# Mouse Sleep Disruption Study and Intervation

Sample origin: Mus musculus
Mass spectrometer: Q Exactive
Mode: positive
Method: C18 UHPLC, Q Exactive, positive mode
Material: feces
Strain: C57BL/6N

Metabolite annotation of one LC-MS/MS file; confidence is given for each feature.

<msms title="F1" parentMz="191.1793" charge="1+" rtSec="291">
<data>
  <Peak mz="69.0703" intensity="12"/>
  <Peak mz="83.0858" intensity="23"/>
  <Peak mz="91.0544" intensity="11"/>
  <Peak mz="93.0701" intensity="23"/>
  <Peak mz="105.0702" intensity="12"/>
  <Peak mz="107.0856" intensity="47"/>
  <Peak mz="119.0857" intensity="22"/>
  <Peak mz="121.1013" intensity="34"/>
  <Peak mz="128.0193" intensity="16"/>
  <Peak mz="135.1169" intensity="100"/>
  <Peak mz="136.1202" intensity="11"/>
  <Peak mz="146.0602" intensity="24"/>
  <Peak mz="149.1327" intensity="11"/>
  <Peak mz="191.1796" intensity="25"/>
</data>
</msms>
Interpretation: Ion formula C14H23+; adduct and structure open. Estimated probability 1.00.
Assigned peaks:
69.0703 C5H9+ (loss of C9H14)
83.0858 C6H11+ (loss of C8H12)
91.0544 C7H7+ (loss of C7H16)
93.0701 C7H9+ (loss of C7H14)
105.0702 C8H9+ (loss of C6H14)
107.0856 C8H11+ (loss of C6H12)
119.0857 C9H11+ (loss of C5H12)
121.1013 C9H13+ (loss of C5H10)
135.1169 C10H15+ (loss of C4H8)
149.1327 C11H17+ (loss of C3H6)
191.1796 C14H23+ (precursor)

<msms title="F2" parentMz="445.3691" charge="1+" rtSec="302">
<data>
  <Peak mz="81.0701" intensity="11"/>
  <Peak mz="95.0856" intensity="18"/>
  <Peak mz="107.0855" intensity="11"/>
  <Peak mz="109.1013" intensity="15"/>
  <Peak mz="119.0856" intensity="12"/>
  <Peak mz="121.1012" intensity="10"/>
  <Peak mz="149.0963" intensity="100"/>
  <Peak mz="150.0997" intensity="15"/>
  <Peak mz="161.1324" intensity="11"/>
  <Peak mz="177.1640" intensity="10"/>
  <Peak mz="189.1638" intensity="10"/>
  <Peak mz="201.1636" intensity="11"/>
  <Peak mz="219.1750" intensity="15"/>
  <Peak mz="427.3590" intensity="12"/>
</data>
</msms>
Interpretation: Ion formula C29H49O3+; adduct and structure open. This ion alone may not settle the call. Estimated probability 0.97.
Assigned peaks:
81.0701 C6H9+
95.0856 C7H11+
107.0855 C8H11+
109.1013 C8H13+
119.0856 C9H11+
121.1012 C9H13+
149.0963 C10H13O+
161.1324 C12H17+
177.1640 C13H21+
189.1638 C14H21+
201.1636 C15H21+
219.1750 C15H23O+
427.3590 C29H47O2+ (loss of H2O)

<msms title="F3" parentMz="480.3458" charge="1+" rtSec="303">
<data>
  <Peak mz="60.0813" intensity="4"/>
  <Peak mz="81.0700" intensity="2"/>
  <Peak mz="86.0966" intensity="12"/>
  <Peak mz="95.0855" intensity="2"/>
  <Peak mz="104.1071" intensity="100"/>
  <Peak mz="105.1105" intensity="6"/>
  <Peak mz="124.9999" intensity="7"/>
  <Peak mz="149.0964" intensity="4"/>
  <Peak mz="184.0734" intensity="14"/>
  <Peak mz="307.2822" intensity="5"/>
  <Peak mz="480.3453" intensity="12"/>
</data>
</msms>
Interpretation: Ion formula C24H51NO6P+; adduct and structure open. Likely class: Glycerophospholipids. Estimated probability 1.00.
Assigned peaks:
86.0966 C5H12N+
104.1071 C5H14NO+
124.9999 C2H6O4P+
149.0964 C10H13O+
184.0734 C5H15NO4P+
480.3453 C24H51NO6P+ (precursor)

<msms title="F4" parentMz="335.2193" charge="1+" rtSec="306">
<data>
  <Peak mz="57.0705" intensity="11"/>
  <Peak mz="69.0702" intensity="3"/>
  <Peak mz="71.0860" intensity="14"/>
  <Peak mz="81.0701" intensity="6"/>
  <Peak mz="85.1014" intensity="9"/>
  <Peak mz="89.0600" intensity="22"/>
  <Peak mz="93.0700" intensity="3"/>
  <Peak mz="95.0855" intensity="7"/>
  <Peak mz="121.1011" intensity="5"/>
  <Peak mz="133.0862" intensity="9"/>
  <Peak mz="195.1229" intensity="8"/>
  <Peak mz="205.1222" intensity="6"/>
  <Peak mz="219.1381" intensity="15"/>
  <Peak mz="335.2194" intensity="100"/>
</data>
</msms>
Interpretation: Likely formula C18H32O4 ([M+Na]+, ion C18H32NaO4+). Estimated probability 0.91.
Assigned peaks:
57.0705 C4H9+
69.0702 C5H9+
71.0860 C5H11+
81.0701 C6H9+
85.1014 C6H13+
93.0700 C7H9+
95.0855 C7H11+
121.1011 C9H13+
335.2194 C18H32NaO4+ (precursor)

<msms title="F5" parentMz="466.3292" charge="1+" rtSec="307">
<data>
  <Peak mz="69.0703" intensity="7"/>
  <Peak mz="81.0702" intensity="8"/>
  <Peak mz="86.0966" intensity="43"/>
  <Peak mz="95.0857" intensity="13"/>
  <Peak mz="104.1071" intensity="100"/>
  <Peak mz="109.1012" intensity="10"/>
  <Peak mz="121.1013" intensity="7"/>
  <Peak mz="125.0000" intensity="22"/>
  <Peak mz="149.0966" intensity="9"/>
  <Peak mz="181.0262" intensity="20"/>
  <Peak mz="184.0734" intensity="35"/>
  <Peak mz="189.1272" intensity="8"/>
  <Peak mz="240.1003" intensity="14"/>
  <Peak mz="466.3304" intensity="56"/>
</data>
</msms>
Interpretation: [M+H]+ of LPC O-15:1, C23H48NO6P. Estimated probability 0.91.
Assigned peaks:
69.0703 C5H9+
81.0702 C6H9+
86.0966 C5H12N+
95.0857 C7H11+
104.1071 C5H14NO+
109.1012 C8H13+
121.1013 C9H13+
125.0000 C2H6O4P+
149.0966 C10H13O+
181.0262 C5H10O5P+
184.0734 C5H15NO4P+
189.1272 C13H17O+
240.1003 C8H19NO5P+
466.3304 C23H49NO6P+ (precursor)
